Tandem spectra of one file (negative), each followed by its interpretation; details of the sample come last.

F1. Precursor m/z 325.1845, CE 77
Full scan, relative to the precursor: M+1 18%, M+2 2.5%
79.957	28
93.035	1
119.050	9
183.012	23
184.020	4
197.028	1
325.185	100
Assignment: C18H29O3S-; most likely C18H30O3S as [M-H]-. No structure assigned. Class: Benzene and substituted derivatives. It comes off at 89 s.
Candidates for C18H30O3S [M-H]-, with the chance of each: 4-dodecan-3-ylbenzenesulfonic acid, CCCCCCCCCC(CC)c1ccc(S(=O)(=O)O)cc1 0.14 | 2-dodecan-3-ylbenzenesulfonic acid, CCCCCCCCCC(CC)c1ccccc1S(=O)(=O)O 0.05 | 4-dodecan-2-ylbenzenesulfonic acid, CCCCCCCCCCC(C)c1ccc(S(=O)(=O)O)cc1 0.05 | not listed 0.76
Peak formulas, by exact mass: 93.035 = C6H5O- | 119.050 = C8H7O- | 183.012 = C8H7O3S- | 184.020 = C8H8O3S-• | 197.028 = C9H9O3S- | 325.185 = C18H29O3S- precursor

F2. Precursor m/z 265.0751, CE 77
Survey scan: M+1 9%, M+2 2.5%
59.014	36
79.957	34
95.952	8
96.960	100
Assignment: Best ion formula, uncertain: C10H17O6S-. It comes off at 89 s.
Peak formulas, by exact mass: 59.014 = C2H3O2- | 96.960 = HO4S-

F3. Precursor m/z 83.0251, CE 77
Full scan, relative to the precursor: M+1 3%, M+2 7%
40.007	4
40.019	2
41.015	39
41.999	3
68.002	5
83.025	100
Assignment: C3H3N2O-; most likely C3H4N2O as [M-H]-. No structure assigned. It comes off at 90 s.
Candidates for C3H4N2O [M-H]-, with the chance of each: N-cyanoacetamide, CC(=O)NC#N 0.43 | not listed 0.57
Peak formulas, by exact mass: 40.019 = C2H2N- loss of HNCO | 41.999 = CNO- loss of C2H3N | 68.002 = C2N2O-• | 83.025 = C3H3N2O- precursor

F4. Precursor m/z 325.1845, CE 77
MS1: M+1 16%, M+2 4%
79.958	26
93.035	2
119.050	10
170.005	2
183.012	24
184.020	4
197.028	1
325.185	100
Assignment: C18H29O3S-; most likely C18H30O3S as [M-H]-. No structure assigned. Class: Benzene and substituted derivatives. It comes off at 93 s.
Candidates for C18H30O3S [M-H]-, with the chance of each: 4-dodecan-3-ylbenzenesulfonic acid, CCCCCCCCCC(CC)c1ccc(S(=O)(=O)O)cc1 0.14 | 2-dodecan-3-ylbenzenesulfonic acid, CCCCCCCCCC(CC)c1ccccc1S(=O)(=O)O 0.05 | 4-dodecan-2-ylbenzenesulfonic acid, CCCCCCCCCCC(C)c1ccc(S(=O)(=O)O)cc1 0.05 | not listed 0.76
Peak formulas, by exact mass: 93.035 = C6H5O- | 119.050 = C8H7O- | 183.012 = C8H7O3S- | 184.020 = C8H8O3S-• | 197.028 = C9H9O3S- | 325.185 = C18H29O3S- precursor

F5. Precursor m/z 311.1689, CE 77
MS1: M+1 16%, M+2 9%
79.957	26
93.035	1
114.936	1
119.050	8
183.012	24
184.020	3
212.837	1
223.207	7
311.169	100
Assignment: C17H27O3S-; most likely C17H28O3S as [M-H]-. No structure assigned. Class: Benzene and substituted derivatives. It comes off at 94 s.
Candidates for C17H28O3S [M-H]-, with the chance of each: 4-undecan-3-ylbenzenesulfonic acid, CCCCCCCCC(CC)c1ccc(S(=O)(=O)O)cc1 0.08 | 4-undecan-2-ylbenzenesulfonic acid, CCCCCCCCCC(C)c1ccc(S(=O)(=O)O)cc1 0.08 | not listed 0.84
Peak formulas, by exact mass: 93.035 = C6H5O- | 119.050 = C8H7O- | 183.012 = C8H7O3S- | 184.020 = C8H8O3S-• | 223.207 = C15H27O- loss of C2O2S | 311.169 = C17H27O3S- precursor

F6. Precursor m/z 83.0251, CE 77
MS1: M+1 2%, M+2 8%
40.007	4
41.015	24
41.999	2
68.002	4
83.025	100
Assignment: C3H3N2O-; most likely C3H4N2O as [M-H]-. No structure assigned. It comes off at 94 s.
Candidates for C3H4N2O [M-H]-, with the chance of each: N-cyanoacetamide, CC(=O)NC#N 0.43 | not listed 0.57
Peak formulas, by exact mass: 41.999 = CNO- loss of C2H3N | 68.002 = C2N2O-• | 83.025 = C3H3N2O- precursor

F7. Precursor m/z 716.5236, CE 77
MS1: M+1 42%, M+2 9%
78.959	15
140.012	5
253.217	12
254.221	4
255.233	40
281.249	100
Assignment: phosphatidylethanolamine; PE 16:0_18:1; C39H76NO8P; [M-H]-. It comes off at 89 s.
Peak formulas, by exact mass: 78.959 = O3P- | 140.012 = C2H7NO4P- | 253.217 = C16H29O2- | 255.233 = C16H31O2- | 281.249 = C18H33O2-

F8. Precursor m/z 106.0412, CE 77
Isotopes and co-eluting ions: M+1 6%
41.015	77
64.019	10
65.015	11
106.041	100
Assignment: C5H4N3-; most likely C5H5N3 as [M-H]-. No structure assigned. It comes off at 91 s.
Candidates for C5H5N3 [M-H]-, with the chance of each: 5-ethynyl-1H-imidazol-2-amine, C#Cc1cnc(N)[nH]1 0.11 | CC(CC#N)=NC#N (in silico) 0.04 | not listed 0.85
Peak formulas, by exact mass: 64.019 = C4H2N- loss of CH2N2 | 65.015 = C3HN2- loss of C2H3N | 106.041 = C5H4N3- precursor

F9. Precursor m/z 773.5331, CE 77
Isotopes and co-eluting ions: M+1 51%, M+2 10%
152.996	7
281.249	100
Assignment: [M-H]- of PG 18:1_18:1, C42H79O10P (rule-based lipid annotation). It comes off at 90 s.
Peak formulas, by exact mass: 152.996 = C3H6O5P- | 281.249 = C18H33O2-

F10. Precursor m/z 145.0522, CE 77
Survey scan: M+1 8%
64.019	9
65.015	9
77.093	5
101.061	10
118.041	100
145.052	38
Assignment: C7H5N4-; most likely C7H6N4 as [M-H]-. No structure assigned. It comes off at 93 s.
Peak formulas, by exact mass: 64.019 = C4H2N- loss of C3H3N3 | 65.015 = C3HN2- loss of C4H4N2 | 118.041 = C6H4N3- loss of HCN | 145.052 = C7H5N4- precursor

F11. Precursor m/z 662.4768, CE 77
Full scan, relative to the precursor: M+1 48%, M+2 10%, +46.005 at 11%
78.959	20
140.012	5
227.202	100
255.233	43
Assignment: Fragments are those of a phosphatidylethanolamine. Mass fits PE 14:0_16:0, C35H70NO8P, as [M-H]-. It comes off at 91 s.
Peak formulas, by exact mass: 78.959 = O3P- | 140.012 = C2H7NO4P- | 227.202 = C14H27O2- | 255.233 = C16H31O2-

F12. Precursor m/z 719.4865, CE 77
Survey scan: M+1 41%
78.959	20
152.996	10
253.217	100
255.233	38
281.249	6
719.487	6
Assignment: Head-group and chain ions give phosphatidylglycerol (or its isomer BMP): PG 16:0_16:1, C38H73O10P, [M-H]-. It comes off at 89 s.
Peak formulas, by exact mass: 78.959 = O3P- | 152.996 = C3H6O5P- | 253.217 = C16H29O2- | 255.233 = C16H31O2- | 281.249 = C18H33O2- | 719.487 = C38H72O10P- precursor

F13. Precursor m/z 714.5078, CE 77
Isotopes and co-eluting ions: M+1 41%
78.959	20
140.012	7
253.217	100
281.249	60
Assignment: Lipid: PE 16:1_18:1 (C39H74NO8P, [M-H]-). It comes off at 92 s.
Peak formulas, by exact mass: 78.959 = O3P- | 140.012 = C2H7NO4P- | 253.217 = C16H29O2- | 281.249 = C18H33O2-

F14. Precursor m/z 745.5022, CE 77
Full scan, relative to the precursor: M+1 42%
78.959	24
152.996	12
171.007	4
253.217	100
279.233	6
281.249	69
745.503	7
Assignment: Head-group and chain ions give phosphatidylglycerol (or its isomer BMP): PG 16:1_18:1, C40H75O10P, [M-H]-. Double-bond positions are not determined. It comes off at 94 s.
Peak formulas, by exact mass: 78.959 = O3P- | 152.996 = C3H6O5P- | 171.007 = C3H8O6P- | 253.217 = C16H29O2- | 279.233 = C18H31O2- | 281.249 = C18H33O2- | 745.503 = C40H74O10P- precursor

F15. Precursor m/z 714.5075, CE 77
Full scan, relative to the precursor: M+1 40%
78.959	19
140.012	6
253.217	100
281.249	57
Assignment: Lipid: PE 16:1_18:1 (C39H74NO8P, [M-H]-). It comes off at 89 s.
Peak formulas, by exact mass: 78.959 = O3P- | 140.012 = C2H7NO4P- | 253.217 = C16H29O2- | 281.249 = C18H33O2-

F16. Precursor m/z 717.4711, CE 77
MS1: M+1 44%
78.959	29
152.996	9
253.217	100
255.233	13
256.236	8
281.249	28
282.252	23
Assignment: Fragments are those of a phosphatidylglycerol (or its isomer BMP). Mass fits PG 16:1_16:1, C38H71O10P, as [M-H]-. It comes off at 91 s.
Peak formulas, by exact mass: 78.959 = O3P- | 152.996 = C3H6O5P- | 253.217 = C16H29O2- | 255.233 = C16H31O2- | 281.249 = C18H33O2-

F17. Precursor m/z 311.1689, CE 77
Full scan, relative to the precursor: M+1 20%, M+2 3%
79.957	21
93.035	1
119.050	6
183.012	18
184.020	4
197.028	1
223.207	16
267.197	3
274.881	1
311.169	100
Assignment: C17H27O3S-; most likely C17H28O3S as [M-H]-. No structure assigned. Class: Benzene and substituted derivatives. It comes off at 89 s.
Candidates for C17H28O3S [M-H]-, with the chance of each: 4-undecan-3-ylbenzenesulfonic acid, CCCCCCCCC(CC)c1ccc(S(=O)(=O)O)cc1 0.08 | 4-undecan-2-ylbenzenesulfonic acid, CCCCCCCCCC(C)c1ccc(S(=O)(=O)O)cc1 0.08 | not listed 0.84
Peak formulas, by exact mass: 93.035 = C6H5O- | 119.050 = C8H7O- | 183.012 = C8H7O3S- | 184.020 = C8H8O3S-• | 197.028 = C9H9O3S- | 223.207 = C15H27O- loss of C2O2S | 267.197 = C16H27O3- loss of CS | 311.169 = C17H27O3S- precursor

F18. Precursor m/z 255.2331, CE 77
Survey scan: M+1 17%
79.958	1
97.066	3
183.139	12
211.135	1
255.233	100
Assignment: Ion formula C16H31O2-; adduct and structure open. Class: Fatty Acyls. Possibly formed in the source. It comes off at 91 s.
Peak formulas, by exact mass: 97.066 = C6H9O- | 183.139 = C11H19O2- loss of C5H12 | 255.233 = C16H31O2- precursor

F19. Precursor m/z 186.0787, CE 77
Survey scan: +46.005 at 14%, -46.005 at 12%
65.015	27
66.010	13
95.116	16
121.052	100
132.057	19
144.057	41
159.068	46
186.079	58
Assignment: Ion formula C9H8N5-; adduct and structure open. It comes off at 91 s.
Peak formulas, by exact mass: 65.015 = C3HN2- | 121.052 = C5H5N4- loss of C4H3N | 132.057 = C7H6N3- loss of C2H2N2 | 144.057 = C8H6N3- loss of CH2N2 | 159.068 = C8H7N4- loss of HCN | 186.079 = C9H8N5- precursor

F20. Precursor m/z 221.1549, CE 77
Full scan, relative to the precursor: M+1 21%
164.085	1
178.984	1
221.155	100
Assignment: Ion formula C14H21O2-; adduct and structure open. Possibly formed in the source. It comes off at 89 s.
Peak formulas, by exact mass: 164.085 = C10H12O2-• | 221.155 = C14H21O2- precursor

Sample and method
Organism: Escherichia coli
Acquired on: Thermo Orbitrap Exploris 240
Preparation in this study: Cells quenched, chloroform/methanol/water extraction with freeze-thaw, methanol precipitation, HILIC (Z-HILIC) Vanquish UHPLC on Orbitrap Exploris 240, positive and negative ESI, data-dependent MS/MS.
Treatment: untreated growth control
Strain: clinical isolate
Material: bacterial cell pellet
Time: 0 h
Title: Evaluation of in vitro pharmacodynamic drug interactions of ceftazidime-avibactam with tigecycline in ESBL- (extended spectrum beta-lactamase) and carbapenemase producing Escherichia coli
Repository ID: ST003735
